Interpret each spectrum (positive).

{"Title": "S1", "Precursor": 389.2686, "PrecursorCharge": "1+", "mass_to_charge": [123.0788,135.1134,145.0964,147.1146,161.0956,161.1278,193.1228,195.1362,197.1315,200.1471,209.1466,210.1344,227.1384,228.1435,229.1611,241.1616,243.1712,245.1524,249.1582,259.1671,277.1915,283.2013,288.0804,317.2237,335.2346,336.2487,337.2550,353.2480,354.2504,355.2625,356.2684,371.2600,372.2296,372.2637,373.2757,389.2686], "RelativeIntensity": [5,9,9,5,6,5,6,8,4,5,7,5,6,4,4,5,7,9,5,7,5,9,4,13,38,7,8,92,15,30,5,90,4,12,18,100], "annotation": ["C8H11O+","","","C11H15+","C11H13O+","","C12H17O2+","C12H19O2+","C15H17+","","","","","","","","C17H23O+","C16H21O2+","","C17H23O2+","C21H25+","","","C24H29+ (H8O4 lost)","C24H31O+ (3 H2O lost)","","","C24H33O2+ (2 H2O lost)","","","","C24H35O3+ (H2O lost)","","","","precursor"]}
ID: Composition C24H37O4+; not identified further. Class: Steroids and steroid derivatives. Confidence 1.00. Elutes at 3.4 min.

{"Title": "S2", "Precursor": 490.3531, "PrecursorCharge": "1+", "mass_to_charge": [147.1128,159.1160,161.0941,161.1325,165.0854,196.1364,198.1433,251.1943,255.2098,256.2133,261.1059,273.2213,274.2262,275.2290,353.1547,355.2636,371.2568,383.2931,384.2962,394.3104,401.3028,412.3183,413.3237,427.3249,430.3318,431.3339,432.3354,454.3201,468.6952,472.3440,473.3412,488.1538,490.3536], "RelativeIntensity": [1,1,1,2,1,1,1,1,3,1,1,6,2,1,1,1,1,6,1,1,1,7,3,1,50,13,1,1,1,8,2,1,100], "annotation": ["","","","C12H17+","","","","","C19H27+","","","C19H29O+","","","","","","C26H39O2+","","","","C27H42NO2+ (C2H6O3 lost)","","","C27H44NO3+ (C2H4O2 lost)","","","","","C29H46NO4+ (H2O lost)","","","precursor"]}
ID: Ion C29H48NO5+, likely [M+H]+ of C29H47NO5; structure open. Class: Steroids and steroid derivatives. Confidence 0.91. Elutes at 3.4 min.
Structure candidates for C29H47NO5 [M+H]+, most likely first: CC(=O)OC1CC(CO)CNC12OC1CC3C4CCC5CC(O)CCC5(C)C4CCC3(C)C1C2C (in silico), p=0.17; something else, p=0.83

{"Title": "S3", "Precursor": 589.3022, "PrecursorCharge": "1+", "mass_to_charge": [166.0855,211.1408,261.1122,299.1406,301.1475,302.1656,326.0784,326.1125,333.1764,343.1292,344.1705,346.1910,348.2038,349.2036,350.2256,353.2348,361.7342,373.2593,392.1988,398.2542,404.1862,405.1973,406.2128,421.2322,422.2300,447.2094,464.1380,464.2160,465.2230,466.2326,467.2392,571.2853,573.2954,586.2912,587.2869,589.3010], "RelativeIntensity": [2,2,4,12,3,2,2,3,2,2,2,3,3,3,2,3,2,2,6,2,2,2,2,5,4,2,3,41,32,47,8,2,2,2,4,100], "annotation": ["C9H12NO2+","","","","","","","C17H16N3O4+","","","","C22H24N3O+","C22H26N3O+","","","","","","","","","","","","","C30H27N2O2+","","","C28H33O6+","","","C33H39N4O5+ (H2O lost)","","","","precursor"]}
ID: Ion C33H41N4O6+, likely [M+H]+ of C33H40N4O6; structure open. Class: Tetrapyrroles and derivatives. Confidence 0.94. Elutes at 3.4 min.
Structure candidates for C33H40N4O6 [M+H]+, most likely first: CC=C1C(=CC2=NC(=Cc3[nH]c(CC4NC(=O)C(CC)=C4C)c(C)c3CCC(=O)O)C(CCC(=O)O)=C2C)NC(=O)C1C (in silico), p=0.12; something else, p=0.88

{"Title": "S4", "Precursor": 373.2726, "PrecursorCharge": "1+", "mass_to_charge": [107.0797,122.1032,131.0831,137.0943,143.0825,145.1006,147.1170,148.1163,149.0548,159.1119,167.1032,171.1167,177.1236,183.1137,185.1301,187.1439,193.1210,195.1400,199.1462,209.1467,211.1480,213.1613,229.1614,233.1534,235.1645,245.1518,247.1693,248.1734,259.1669,260.1698,261.1857,337.2505,338.2570,355.2631,356.2657,373.2744], "RelativeIntensity": [2,2,3,2,2,3,4,2,3,3,3,4,3,2,4,2,5,4,2,2,7,3,6,2,3,3,24,4,7,3,4,9,3,69,17,100], "annotation": ["","","","","","","C11H15+","","","","","C13H15+","","","C14H17+","","C12H17O2+","","","","C16H19+","","","","","C16H21O2+","C16H23O2+","","C17H23O2+","","C17H25O2+","C24H33O+ (2 H2O lost)","","C24H35O2+ (H2O lost)","","precursor"]}
ID: Composition C24H37O3+; not identified further. Class: Steroids and steroid derivatives. Confidence 1.00. Elutes at 3.4 min.

{"Title": "S5", "Precursor": 391.2849, "PrecursorCharge": "1+", "mass_to_charge": [107.0898,119.0816,121.0967,133.0957,137.0521,145.0970,147.1124,159.1118,161.1292,173.1304,174.1334,175.1452,179.1356,181.1334,189.1574,193.1211,195.1351,199.1450,203.1764,205.1262,207.1380,223.1558,227.1853,235.1747,239.1735,247.1714,261.1827,319.2421,337.2490,353.2541,355.2622,356.2718,373.2731,374.2705,382.1781,391.2803], "RelativeIntensity": [4,6,5,3,4,9,6,6,11,8,4,4,11,3,4,8,9,5,5,3,12,4,9,6,5,8,6,5,28,4,100,22,60,16,5,5], "annotation": ["","","","","","","","","","C13H17+","","","","","","","","","","","C13H19O2+","","","","","","C17H25O2+","C24H31+ (H8O4 lost)","C24H33O+ (3 H2O lost)","","C24H35O2+ (2 H2O lost)","","C24H37O3+ (H2O lost)","","","precursor"]}
ID: C24H38O4, [M+H]+: 3a,7k-chenodeoxy-cholic-acid or an isomer (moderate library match). CC(CCC(=O)O)C1CCC2C3C(=O)CC4CC(O)CCC4(C)C3CCC12C. (Lipids and lipid-like molecules / Steroids and steroid derivatives). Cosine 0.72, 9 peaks. Elutes at 3.5 min.

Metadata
Source: Homo sapiens
Instrument: maXis
Study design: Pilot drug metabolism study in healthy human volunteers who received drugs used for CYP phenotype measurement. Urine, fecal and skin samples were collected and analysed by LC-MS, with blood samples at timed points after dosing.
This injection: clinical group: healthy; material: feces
Title: DrugMetabolism
Keywords: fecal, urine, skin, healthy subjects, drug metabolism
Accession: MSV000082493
